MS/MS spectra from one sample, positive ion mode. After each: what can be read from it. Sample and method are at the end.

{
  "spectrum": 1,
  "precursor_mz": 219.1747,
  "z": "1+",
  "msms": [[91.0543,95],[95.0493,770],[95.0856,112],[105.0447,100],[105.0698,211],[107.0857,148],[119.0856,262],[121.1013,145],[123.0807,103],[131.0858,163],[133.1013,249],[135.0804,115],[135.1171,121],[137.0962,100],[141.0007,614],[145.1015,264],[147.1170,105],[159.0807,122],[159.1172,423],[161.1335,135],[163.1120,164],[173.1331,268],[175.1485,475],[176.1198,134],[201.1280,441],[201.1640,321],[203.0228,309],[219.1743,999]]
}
Ion formula C15H23O+; adduct and structure open. (p = 0.97). RT = 8.5 min.
Peak formulas, by exact mass: 219.1743: C15H23O+ (precursor) | 201.1640: C15H21+ loss of H2O | 176.1198: C12H16O+• | 175.1485: C13H19+ loss of C2H4O | 173.1331: C13H17+ loss of C2H6O | 163.1120: C11H15O+ loss of C4H8 | 161.1335: C12H17+ loss of C3H6O | 159.1172: C12H15+ loss of C3H8O | 147.1170: C11H15+ loss of C4H8O | 145.1015: C11H13+ loss of C4H10O | 137.0962: C9H13O+ loss of C6H10 | 135.1171: C10H15+ loss of C5H8O | 135.0804: C9H11O+ loss of C6H12 | 133.1013: C10H13+ loss of C5H10O | 131.0858: C10H11+ loss of C5H12O | 123.0807: C8H11O+ loss of C7H12 | 121.1013: C9H13+ loss of C6H10O | 119.0856: C9H11+ | 107.0857: C8H11+ | 105.0698: C8H9+ | 95.0856: C7H11+ | 95.0493: C6H7O+ | 91.0543: C7H7+

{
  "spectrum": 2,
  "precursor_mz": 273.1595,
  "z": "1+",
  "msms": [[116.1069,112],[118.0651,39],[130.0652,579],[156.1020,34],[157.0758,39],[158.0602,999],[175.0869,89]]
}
C16H21N2O2+; most likely C16H20N2O2 as [M+H]+. No structure assigned. (p = 0.99). RT = 8.2 min.
Ranked candidates for C16H20N2O2 [M+H]+: N-[2-(1H-indol-3-yl)-2-oxoethyl]hexanamide, CCCCCC(=O)NCC(=O)c1c[nH]c2ccccc12 (31%) | none of these (69%)
Peak formulas, by exact mass: 175.0869: C10H11N2O+ loss of C6H10O | 158.0602: C10H8NO+ | 130.0652: C9H8N+ | 116.1069: C6H14NO+

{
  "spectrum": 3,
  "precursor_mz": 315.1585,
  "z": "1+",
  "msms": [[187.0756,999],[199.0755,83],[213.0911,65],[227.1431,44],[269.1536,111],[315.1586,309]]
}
Ion formula C19H23O4+; adduct and structure open. (p = 1.00). RT = 8.4 min.
Peak formulas, by exact mass: 315.1586: C19H23O4+ (precursor) | 269.1536: C18H21O2+ loss of CH2O2 | 227.1431: C16H19O+ loss of C3H4O3 | 213.0911: C14H13O2+ | 199.0755: C13H11O2+ | 187.0756: C12H11O2+

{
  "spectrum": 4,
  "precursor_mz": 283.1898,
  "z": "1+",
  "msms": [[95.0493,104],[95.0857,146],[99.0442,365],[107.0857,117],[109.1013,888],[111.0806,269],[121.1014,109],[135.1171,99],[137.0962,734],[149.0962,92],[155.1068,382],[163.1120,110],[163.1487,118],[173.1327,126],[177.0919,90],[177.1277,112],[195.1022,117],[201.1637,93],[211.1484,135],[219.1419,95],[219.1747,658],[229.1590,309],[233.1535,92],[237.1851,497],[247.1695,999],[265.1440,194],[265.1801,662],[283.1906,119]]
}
Ion formula C16H27O4+; adduct and structure open. (p = 1.00). RT = 8.6 min.
Peak formulas, by exact mass: 283.1906: C16H27O4+ (precursor) | 265.1801: C16H25O3+ loss of H2O | 247.1695: C16H23O2+ loss of 2 H2O | 237.1851: C15H25O2+ loss of CH2O2 | 233.1535: C15H21O2+ loss of CH6O2 | 229.1590: C16H21O+ loss of 3 H2O | 219.1747: C15H23O+ loss of CH2O2 + H2O | 211.1484: C16H19+ loss of H8O4 | 201.1637: C15H21+ loss of CH6O4 | 195.1022: C11H15O3+ loss of C5H12O | 177.1277: C12H17O+ | 173.1327: C13H17+ | 163.1487: C12H19+ | 163.1120: C11H15O+ | 155.1068: C9H15O2+ | 149.0962: C10H13O+ | 137.0962: C9H13O+ | 135.1171: C10H15+ | 121.1014: C9H13+ | 111.0806: C7H11O+ | 109.1013: C8H13+ | 107.0857: C8H11+ | 99.0442: C5H7O2+ | 95.0857: C7H11+ | 95.0493: C6H7O+

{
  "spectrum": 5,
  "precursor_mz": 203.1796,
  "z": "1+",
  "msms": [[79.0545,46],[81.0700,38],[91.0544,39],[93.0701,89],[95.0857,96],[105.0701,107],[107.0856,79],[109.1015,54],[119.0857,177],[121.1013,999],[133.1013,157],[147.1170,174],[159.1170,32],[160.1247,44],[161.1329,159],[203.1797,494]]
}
Ion formula C15H23+; adduct and structure open. (p = 1.00). RT = 8.9 min.
Peak formulas, by exact mass: 203.1797: C15H23+ (precursor) | 161.1329: C12H17+ loss of C3H6 | 147.1170: C11H15+ loss of C4H8 | 133.1013: C10H13+ loss of C5H10 | 121.1013: C9H13+ loss of C6H10 | 119.0857: C9H11+ loss of C6H12 | 109.1015: C8H13+ loss of C7H10 | 107.0856: C8H11+ loss of C7H12 | 105.0701: C8H9+ loss of C7H14 | 95.0857: C7H11+ | 93.0701: C7H9+ | 79.0545: C6H7+

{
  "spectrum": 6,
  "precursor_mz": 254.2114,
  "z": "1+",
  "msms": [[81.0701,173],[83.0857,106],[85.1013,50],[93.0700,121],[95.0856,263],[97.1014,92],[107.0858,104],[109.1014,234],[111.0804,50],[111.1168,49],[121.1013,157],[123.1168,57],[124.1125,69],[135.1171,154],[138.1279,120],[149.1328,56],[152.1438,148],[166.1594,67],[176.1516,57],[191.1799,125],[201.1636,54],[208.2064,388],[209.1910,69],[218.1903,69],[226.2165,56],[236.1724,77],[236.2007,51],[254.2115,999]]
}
Ion formula C15H28NO2+; adduct and structure open. (p = 0.99). RT = 8.8 min.
Peak formulas, by exact mass: 254.2115: C15H28NO2+ (precursor) | 236.2007: C15H26NO+ loss of H2O | 226.2165: C14H28NO+ loss of CO | 218.1903: C15H24N+ loss of 2 H2O | 209.1910: C14H25O+ loss of CH3NO | 208.2064: C14H26N+ loss of CH2O2 | 201.1636: C15H21+ loss of 2 H2O + NH3 | 191.1799: C14H23+ loss of CH5NO2 | 166.1594: C11H20N+ loss of C4H8O2 | 152.1438: C10H18N+ | 149.1328: C11H17+ | 138.1279: C9H16N+ | 135.1171: C10H15+ | 124.1125: C8H14N+ | 123.1168: C9H15+ | 121.1013: C9H13+ | 111.1168: C8H15+ | 111.0804: C7H11O+ | 109.1014: C8H13+ | 107.0858: C8H11+ | 97.1014: C7H13+ | 95.0856: C7H11+ | 93.0700: C7H9+ | 85.1013: C6H13+ | 83.0857: C6H11+ | 81.0701: C6H9+

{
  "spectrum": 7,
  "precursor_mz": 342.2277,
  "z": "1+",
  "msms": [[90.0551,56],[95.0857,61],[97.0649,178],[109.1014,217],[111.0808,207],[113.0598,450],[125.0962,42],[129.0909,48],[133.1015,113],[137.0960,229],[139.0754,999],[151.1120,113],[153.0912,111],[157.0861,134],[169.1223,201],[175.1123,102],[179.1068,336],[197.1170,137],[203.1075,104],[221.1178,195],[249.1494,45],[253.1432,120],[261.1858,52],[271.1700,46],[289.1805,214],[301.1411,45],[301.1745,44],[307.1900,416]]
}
C18H32NO5+; most likely C18H28O5 as [M+NH4]+. No structure assigned. (p = 0.96). RT = 8.9 min.
Peak formulas, by exact mass: 307.1900: C18H27O4+ loss of H2O + NH3 | 289.1805: C18H25O3+ loss of 2 H2O + NH3 | 271.1700: C18H23O2+ loss of H9NO3 | 261.1858: C17H25O2+ loss of CH7NO3 | 253.1432: C14H21O4+ loss of C4H11NO | 249.1494: C15H21O3+ loss of C3H11NO2 | 197.1170: C11H17O3+ | 179.1068: C11H15O2+ | 175.1123: C12H15O+ | 169.1223: C10H17O2+ | 157.0861: C8H13O3+ | 153.0912: C9H13O2+ | 151.1120: C10H15O+ | 139.0754: C8H11O2+ | 137.0960: C9H13O+ | 133.1015: C10H13+ | 129.0909: C7H13O2+ | 125.0962: C8H13O+ | 113.0598: C6H9O2+ | 111.0808: C7H11O+ | 109.1014: C8H13+ | 97.0649: C6H9O+ | 95.0857: C7H11+

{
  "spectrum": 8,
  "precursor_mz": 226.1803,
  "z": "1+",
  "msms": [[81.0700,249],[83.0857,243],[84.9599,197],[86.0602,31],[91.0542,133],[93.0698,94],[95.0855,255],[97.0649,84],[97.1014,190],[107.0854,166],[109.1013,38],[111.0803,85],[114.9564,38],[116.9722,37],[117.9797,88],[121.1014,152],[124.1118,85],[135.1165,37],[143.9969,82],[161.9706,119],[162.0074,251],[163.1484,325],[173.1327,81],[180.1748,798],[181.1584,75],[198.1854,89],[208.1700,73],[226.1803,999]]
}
Ion formula C13H24NO2+; adduct and structure open. (p = 1.00). RT = 9.1 min.
Peak formulas, by exact mass: 226.1803: C13H24NO2+ (precursor) | 208.1700: C13H22NO+ loss of H2O | 198.1854: C12H24NO+ loss of CO | 181.1584: C12H21O+ loss of CH3NO | 180.1748: C12H22N+ loss of CH2O2 | 173.1327: C13H17+ loss of 2 H2O + NH3 | 163.1484: C12H19+ loss of CH5NO2 | 135.1165: C10H15+ loss of C3H9NO2 | 124.1118: C8H14N+ | 121.1014: C9H13+ | 111.0803: C7H11O+ | 109.1013: C8H13+ | 107.0854: C8H11+ | 97.1014: C7H13+ | 97.0649: C6H9O+ | 95.0855: C7H11+ | 93.0698: C7H9+ | 91.0542: C7H7+ | 83.0857: C6H11+ | 81.0700: C6H9+

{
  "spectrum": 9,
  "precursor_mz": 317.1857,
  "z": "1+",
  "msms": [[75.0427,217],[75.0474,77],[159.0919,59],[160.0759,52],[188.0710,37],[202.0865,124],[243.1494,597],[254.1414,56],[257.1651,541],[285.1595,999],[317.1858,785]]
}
C18H25N2O3+; most likely C18H24N2O3 as [M+H]+. No structure assigned. (p = 0.93). RT = 9.1 min.
Ranked candidates for C18H24N2O3 [M+H]+: COC(=O)C(Cc1c[nH]c2ccccc12)NC(=O)CCC(C)C (40%) | Amquinate, CCCc1cc2c(O)c(C(=O)OC)cnc2cc1N(CC)CC (13%) | methyl (2R)-2-(hexanoylamino)-3-(1H-indol-3-yl)propanoate, CCCCCC(=O)NC(Cc1c[nH]c2ccccc12)C(=O)OC (13%) | COC(=O)C(Cc1c[nH]c2ccccc12)NC(=O)C(C)C(C)C (12%) | none of these (22%)
Peak formulas, by exact mass: 317.1858: C18H25N2O3+ (precursor) | 285.1595: C17H21N2O2+ loss of CH4O | 257.1651: C16H21N2O+ loss of C2H4O2 | 243.1494: C15H19N2O+ loss of C3H6O2 | 202.0865: C12H12NO2+ | 160.0759: C10H10NO+ | 159.0919: C10H11N2+

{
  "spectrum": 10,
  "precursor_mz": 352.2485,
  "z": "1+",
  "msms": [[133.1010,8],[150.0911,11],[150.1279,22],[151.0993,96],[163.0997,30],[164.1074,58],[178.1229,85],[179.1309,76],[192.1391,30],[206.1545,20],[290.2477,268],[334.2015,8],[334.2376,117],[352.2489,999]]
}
Ion formula C20H34NO4+; adduct and structure open. (p = 1.00). RT = 8.2 min.
Peak formulas, by exact mass: 352.2489: C20H34NO4+ (precursor) | 334.2376: C20H32NO3+ loss of H2O | 290.2477: C19H32NO+ loss of CH2O3 | 206.1545: C13H20NO+ | 192.1391: C12H18NO+ | 179.1309: C11H17NO+• | 178.1229: C11H16NO+ | 164.1074: C10H14NO+ | 163.0997: C10H13NO+• | 151.0993: C9H13NO+• | 150.1279: C10H16N+ | 150.0911: C9H12NO+

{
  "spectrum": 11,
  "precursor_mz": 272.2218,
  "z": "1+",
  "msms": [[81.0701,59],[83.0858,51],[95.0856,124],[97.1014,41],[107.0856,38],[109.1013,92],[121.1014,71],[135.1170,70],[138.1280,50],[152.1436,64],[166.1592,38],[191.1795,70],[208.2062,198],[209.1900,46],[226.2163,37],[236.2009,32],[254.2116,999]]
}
C15H30NO3+; most likely C15H29NO3 as [M+H]+. No structure assigned. (p = 0.98). RT = 8.8 min.
Ranked candidates for C15H29NO3 [M+H]+: 15-amino-15-oxopentadecanoic acid, NC(=O)CCCCCCCCCCCCCC(=O)O (in silico) (16%) | none of these (84%)
Peak formulas, by exact mass: 254.2116: C15H28NO2+ loss of H2O | 209.1900: C14H25O+ loss of CH5NO2 | 208.2062: C14H26N+ loss of CH2O2 + H2O | 191.1795: C14H23+ loss of CH7NO3 | 152.1436: C10H18N+ | 138.1280: C9H16N+ | 135.1170: C10H15+ | 121.1014: C9H13+ | 109.1013: C8H13+ | 97.1014: C7H13+ | 95.0856: C7H11+ | 83.0858: C6H11+ | 81.0701: C6H9+

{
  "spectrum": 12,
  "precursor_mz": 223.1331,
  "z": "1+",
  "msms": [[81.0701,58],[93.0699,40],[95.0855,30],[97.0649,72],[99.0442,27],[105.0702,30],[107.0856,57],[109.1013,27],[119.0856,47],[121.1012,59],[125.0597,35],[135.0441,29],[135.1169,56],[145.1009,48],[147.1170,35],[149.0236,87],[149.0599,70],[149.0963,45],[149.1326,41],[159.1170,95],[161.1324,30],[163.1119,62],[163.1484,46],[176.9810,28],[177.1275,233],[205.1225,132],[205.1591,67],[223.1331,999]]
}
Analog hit: Terrecyclic Acid | C=C1C(=O)CC2C3CCC(C(=O)O)C12CC3(C)C | [M+H]+ | delta -26.0157 | -C2H2. Likely C13H18O3, observed as [M+H]+. The formula is firmer than the structure. RT = 8.1 min.
Peak formulas, by exact mass: 223.1331: C13H19O3+ (precursor) | 205.1225: C13H17O2+ loss of H2O | 177.1275: C12H17O+ loss of CH2O2 | 163.1119: C11H15O+ loss of C2H4O2 | 161.1324: C12H17+ loss of CH2O3 | 159.1170: C12H15+ loss of CH2O2 + H2O | 149.1326: C11H17+ loss of C2H2O3 | 149.0963: C10H13O+ loss of C3H6O2 | 149.0599: C9H9O2+ loss of C4H10O | 147.1170: C11H15+ loss of C2H4O3 | 145.1009: C11H13+ loss of C2H6O3 | 135.1169: C10H15+ loss of C3H4O3 | 125.0597: C7H9O2+ loss of C6H10O | 121.1012: C9H13+ | 119.0856: C9H11+ | 109.1013: C8H13+ | 107.0856: C8H11+ | 105.0702: C8H9+ | 97.0649: C6H9O+ | 95.0855: C7H11+ | 93.0699: C7H9+ | 81.0701: C6H9+

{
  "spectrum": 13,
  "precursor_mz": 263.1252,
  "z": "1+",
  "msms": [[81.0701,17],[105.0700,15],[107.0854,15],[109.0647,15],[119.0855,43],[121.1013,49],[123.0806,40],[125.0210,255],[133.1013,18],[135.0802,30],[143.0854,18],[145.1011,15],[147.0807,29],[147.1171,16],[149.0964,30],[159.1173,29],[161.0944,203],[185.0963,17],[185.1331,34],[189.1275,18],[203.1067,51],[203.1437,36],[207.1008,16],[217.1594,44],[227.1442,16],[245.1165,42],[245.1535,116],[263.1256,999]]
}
C13H20NaO4+; most likely C13H20O4 as [M+Na]+. No structure assigned. (p = 0.93). RT = 8.2 min.
Peak formulas, by exact mass: 263.1256: C13H20NaO4+ (precursor) | 203.1067: C13H15O2+ loss of H5NaO2 | 189.1275: C13H17O+ loss of H3NaO3 | 185.0963: C13H13O+ loss of H7NaO3 | 161.0944: C9H14NaO+ | 159.1173: C12H15+ | 149.0964: C10H13O+ | 147.1171: C11H15+ | 147.0807: C10H11O+ | 145.1011: C11H13+ | 143.0854: C11H11+ | 135.0802: C9H11O+ | 133.1013: C10H13+ | 125.0210: C4H6NaO3+ | 123.0806: C8H11O+ | 121.1013: C9H13+ | 119.0855: C9H11+ | 109.0647: C7H9O+ | 107.0854: C8H11+ | 105.0700: C8H9+ | 81.0701: C6H9+

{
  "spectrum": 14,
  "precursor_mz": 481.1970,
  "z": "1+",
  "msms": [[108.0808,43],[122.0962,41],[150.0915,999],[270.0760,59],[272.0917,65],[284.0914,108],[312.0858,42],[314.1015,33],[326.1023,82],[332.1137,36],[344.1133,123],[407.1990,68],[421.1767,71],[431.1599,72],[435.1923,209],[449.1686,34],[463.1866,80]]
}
C26H29N2O7+; most likely C26H28N2O7 as [M+H]+. No structure assigned. (p = 0.88). RT = 8.2 min.
Peak formulas, by exact mass: 463.1866: C26H27N2O6+ loss of H2O | 435.1923: C25H27N2O5+ loss of CH2O2 | 431.1599: C25H23N2O5+ loss of CH6O2 | 421.1767: C24H25N2O5+ loss of C2H4O2 | 344.1133: C18H18NO6+ | 326.1023: C18H16NO5+ | 312.0858: C17H14NO5+ | 284.0914: C16H14NO4+ | 272.0917: C15H14NO4+ | 270.0760: C15H12NO4+ | 150.0915: C9H12NO+ | 122.0962: C8H12N+ | 108.0808: C7H10N+

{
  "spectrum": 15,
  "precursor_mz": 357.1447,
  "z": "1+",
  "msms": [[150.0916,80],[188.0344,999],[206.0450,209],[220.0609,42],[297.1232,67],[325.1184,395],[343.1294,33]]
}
Best ion formula, uncertain: C19H21N2O5+. (p = 0.85). RT = 8.2 min.
Peak formulas, by exact mass: 325.1184: C18H17N2O4+ loss of CH4O | 297.1232: C17H17N2O3+ loss of C2H4O2 | 220.0609: C11H10NO4+ | 206.0450: C10H8NO4+ | 188.0344: C10H6NO3+ | 150.0916: C9H12NO+

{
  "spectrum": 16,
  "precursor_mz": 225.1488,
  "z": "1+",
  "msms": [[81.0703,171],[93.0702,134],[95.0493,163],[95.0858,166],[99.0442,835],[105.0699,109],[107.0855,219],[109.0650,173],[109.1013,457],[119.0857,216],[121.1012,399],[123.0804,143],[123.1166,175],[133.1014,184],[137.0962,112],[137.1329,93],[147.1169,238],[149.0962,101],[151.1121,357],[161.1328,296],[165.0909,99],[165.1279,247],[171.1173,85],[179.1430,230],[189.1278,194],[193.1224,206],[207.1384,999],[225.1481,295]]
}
Level 3: related to the [M+H]+ ion of 7-methylidene-10-oxo-4-propan-2-ylundec-5-enoic acid, C=C(C=CC(CCC(=O)O)C(C)C)CCC(C)=O, with -C2H4 (-28.0313 Da). Ion C13H21O3+, neutral C13H20O3. The scaffold is a hypothesis. RT = 8.4 min.
Peak formulas, by exact mass: 225.1481: C13H21O3+ (precursor) | 207.1384: C13H19O2+ loss of H2O | 189.1278: C13H17O+ loss of 2 H2O | 171.1173: C13H15+ loss of 3 H2O | 165.1279: C11H17O+ loss of C2H4O2 | 165.0909: C10H13O2+ loss of C3H8O | 161.1328: C12H17+ loss of CH2O2 + H2O | 149.0962: C10H13O+ loss of C3H8O2 | 147.1169: C11H15+ loss of C2H6O3 | 137.0962: C9H13O+ loss of C4H8O2 | 133.1014: C10H13+ loss of C3H8O3 | 123.0804: C8H11O+ | 121.1012: C9H13+ | 119.0857: C9H11+ | 109.1013: C8H13+ | 109.0650: C7H9O+ | 107.0855: C8H11+ | 105.0699: C8H9+ | 99.0442: C5H7O2+ | 95.0858: C7H11+ | 95.0493: C6H7O+ | 93.0702: C7H9+ | 81.0703: C6H9+

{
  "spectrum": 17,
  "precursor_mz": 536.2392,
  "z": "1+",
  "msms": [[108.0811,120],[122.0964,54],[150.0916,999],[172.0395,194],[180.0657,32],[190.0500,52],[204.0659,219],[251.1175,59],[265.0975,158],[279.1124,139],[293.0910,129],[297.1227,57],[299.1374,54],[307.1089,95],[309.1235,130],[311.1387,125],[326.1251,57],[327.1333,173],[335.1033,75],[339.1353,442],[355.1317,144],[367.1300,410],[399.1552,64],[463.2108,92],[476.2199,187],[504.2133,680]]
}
C29H34N3O7+; most likely C29H33N3O7 as [M+H]+. No structure assigned. (p = 0.97). RT = 9.0 min.
Peak formulas, by exact mass: 504.2133: C28H30N3O6+ loss of CH4O | 463.2108: C28H31O6+ loss of CH3N3O | 399.1552: C21H23N2O6+ | 367.1300: C20H19N2O5+ | 339.1353: C19H19N2O4+ | 335.1033: C19H15N2O4+ | 327.1333: C18H19N2O4+ | 326.1251: C15H20NO7+ | 311.1387: C18H19N2O3+ | 309.1235: C18H17N2O3+ | 307.1089: C18H15N2O3+ | 297.1227: C17H17N2O3+ | 293.0910: C14H15NO6+• | 279.1124: C17H15N2O2+ | 265.0975: C16H13N2O2+ | 251.1175: C16H15N2O+ | 204.0659: C11H10NO3+ | 190.0500: C10H8NO3+ | 172.0395: C10H6NO2+ | 150.0916: C9H12NO+ | 122.0964: C8H12N+ | 108.0811: C7H10N+

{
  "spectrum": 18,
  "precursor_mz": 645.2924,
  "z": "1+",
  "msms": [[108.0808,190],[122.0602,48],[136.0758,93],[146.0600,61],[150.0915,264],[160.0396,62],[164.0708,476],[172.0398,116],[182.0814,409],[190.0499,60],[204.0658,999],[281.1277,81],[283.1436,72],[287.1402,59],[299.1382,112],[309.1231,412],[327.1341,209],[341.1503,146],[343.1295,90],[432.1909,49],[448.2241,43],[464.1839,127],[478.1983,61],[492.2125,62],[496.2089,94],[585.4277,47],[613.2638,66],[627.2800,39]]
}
C35H41N4O8+; most likely C35H40N4O8 as [M+H]+. No structure assigned. (p = 0.98). RT = 8.0 min.
Ranked candidates for C35H40N4O8 [M+H]+: CCc1c(Cc2[nH]c3c(c2C)C(=O)C(C(=O)OC)C3c2[nH]c(CC3NC(=O)C(C4CO4)=C3C)c(C)c2CCC(=O)O)[nH]c(C=O)c1C (in silico) (13%) | C=CC1=C(C)C(Cc2[nH]c(C3c4[nH]c(Cc5[nH]c(C=O)c(C)c5CCO)c(C)c4C(=O)C3C(=O)OC)c(CCC(=O)O)c2C)NC1=O (9%) | none of these (78%)
Peak formulas, by exact mass: 613.2638: C34H37N4O7+ loss of CH4O | 496.2089: C26H30N3O7+ | 492.2125: C27H30N3O6+ | 478.1983: C26H28N3O6+ | 448.2241: C26H30N3O4+ | 432.1909: C25H26N3O4+ | 343.1295: C18H19N2O5+ | 341.1503: C19H21N2O4+ | 327.1341: C18H19N2O4+ | 309.1231: C18H17N2O3+ | 299.1382: C17H19N2O3+ | 287.1402: C16H19N2O3+ | 283.1436: C17H19N2O2+ | 281.1277: C17H17N2O2+ | 204.0658: C11H10NO3+ | 190.0499: C10H8NO3+ | 182.0814: C9H12NO3+ | 172.0398: C10H6NO2+ | 164.0708: C9H10NO2+ | 160.0396: C9H6NO2+ | 150.0915: C9H12NO+ | 146.0600: C9H8NO+ | 136.0758: C8H10NO+ | 122.0602: C7H8NO+ | 108.0808: C7H10N+

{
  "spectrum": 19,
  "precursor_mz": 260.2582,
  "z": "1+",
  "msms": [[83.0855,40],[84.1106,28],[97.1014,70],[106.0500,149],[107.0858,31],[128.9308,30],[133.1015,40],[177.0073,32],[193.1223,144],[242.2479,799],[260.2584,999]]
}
C15H34NO2+; most likely C15H33NO2 as [M+H]+. No structure assigned. (p = 0.93). RT = 8.2 min.
Ranked candidates for C15H33NO2 [M+H]+: 1-(hydroxyamino)pentadecan-2-ol, CCCCCCCCCCCCCC(O)CNO (20%) | none of these (80%)
Peak formulas, by exact mass: 260.2584: C15H34NO2+ (precursor) | 242.2479: C15H32NO+ loss of H2O | 97.1014: C7H13+ | 83.0855: C6H11+

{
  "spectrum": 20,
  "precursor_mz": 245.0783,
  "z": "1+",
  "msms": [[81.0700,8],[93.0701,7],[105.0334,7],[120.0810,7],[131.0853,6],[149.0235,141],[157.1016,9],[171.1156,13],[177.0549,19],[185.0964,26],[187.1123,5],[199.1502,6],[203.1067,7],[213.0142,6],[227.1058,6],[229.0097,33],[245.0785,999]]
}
C12H14NaO4+; most likely C12H14O4 as [M+Na]+. No structure assigned. Likely class: Benzene and substituted derivatives. (p = 0.92). RT = 9.0 min.
Ranked candidates for C12H14O4 [M+Na]+: Diethyl phthalate, CCOC(=O)c1ccccc1C(=O)OCC (43%) | 3,3-diethoxy-2-benzofuran-1-one, CCOC1(OCC)OC(=O)c2ccccc21 (6%) | diethyl octa-3,5-diynedioate, CCOC(=O)CC#CC#CCC(=O)OCC (5%) | none of these (46%)
Peak formulas, by exact mass: 245.0785: C12H14NaO4+ (precursor) | 177.0549: C10H9O3+ loss of C2H5NaO | 149.0235: C8H5O3+ loss of C4H9NaO | 131.0853: C10H11+ | 105.0334: C7H5O+ | 93.0701: C7H9+ | 81.0700: C6H9+

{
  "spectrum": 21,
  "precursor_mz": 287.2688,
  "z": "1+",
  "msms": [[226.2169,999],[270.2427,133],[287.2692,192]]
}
C16H35N2O2+; most likely C16H34N2O2 as [M+H]+. No structure assigned. (p = 0.99). RT = 8.3 min.
Ranked candidates for C16H34N2O2 [M+H]+: N-[2-(2-hydroxyethylamino)ethyl]dodecanamide, CCCCCCCCCCCC(=O)NCCNCCO (46%) | none of these (54%)
Peak formulas, by exact mass: 287.2692: C16H35N2O2+ (precursor) | 270.2427: C16H32NO2+ loss of NH3 | 226.2169: C14H28NO+ loss of C2H7NO

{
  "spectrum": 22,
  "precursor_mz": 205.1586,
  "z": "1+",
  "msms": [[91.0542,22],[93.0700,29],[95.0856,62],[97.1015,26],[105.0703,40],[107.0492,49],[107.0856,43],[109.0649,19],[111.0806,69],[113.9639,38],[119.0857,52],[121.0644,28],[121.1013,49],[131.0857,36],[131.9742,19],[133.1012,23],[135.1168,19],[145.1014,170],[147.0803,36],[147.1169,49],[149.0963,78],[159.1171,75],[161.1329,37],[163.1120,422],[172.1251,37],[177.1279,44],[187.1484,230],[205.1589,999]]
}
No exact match. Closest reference: alpha-Cyperone, C=C(C)C1C=C2C(C)C(=O)CCC2(C)CC1 ([M+H]+ 219.1743), shifted by -14.0157 (-CH2). That gives C14H20O ([M+H]+). Suggests one CH2 fewer (demethylated form or lower homolog). The scaffold is a hypothesis. RT = 9.1 min.
Peak formulas, by exact mass: 205.1589: C14H21O+ (precursor) | 187.1484: C14H19+ loss of H2O | 177.1279: C12H17O+ loss of C2H4 | 163.1120: C11H15O+ loss of C3H6 | 161.1329: C12H17+ loss of C2H4O | 159.1171: C12H15+ loss of C2H6O | 149.0963: C10H13O+ loss of C4H8 | 147.1169: C11H15+ loss of C3H6O | 145.1014: C11H13+ loss of C3H8O | 135.1168: C10H15+ loss of C4H6O | 133.1012: C10H13+ loss of C4H8O | 131.0857: C10H11+ loss of C4H10O | 121.1013: C9H13+ loss of C5H8O | 121.0644: C8H9O+ loss of C6H12 | 119.0857: C9H11+ loss of C5H10O | 111.0806: C7H11O+ loss of C7H10 | 109.0649: C7H9O+ loss of C7H12 | 107.0856: C8H11+ loss of C6H10O | 107.0492: C7H7O+ loss of C7H14 | 105.0703: C8H9+ | 95.0856: C7H11+ | 93.0700: C7H9+ | 91.0542: C7H7+

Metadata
Species: Pseudo-nitzschia galaxiae
Instrument: Q-Exactive
Study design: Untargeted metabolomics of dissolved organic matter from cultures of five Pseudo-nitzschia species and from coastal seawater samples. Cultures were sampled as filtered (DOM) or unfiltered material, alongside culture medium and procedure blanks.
Sample metadata: extract: filtered (DOM); material: culture dissolved organic matter
Title: Pseudonitzschia Metabolomes
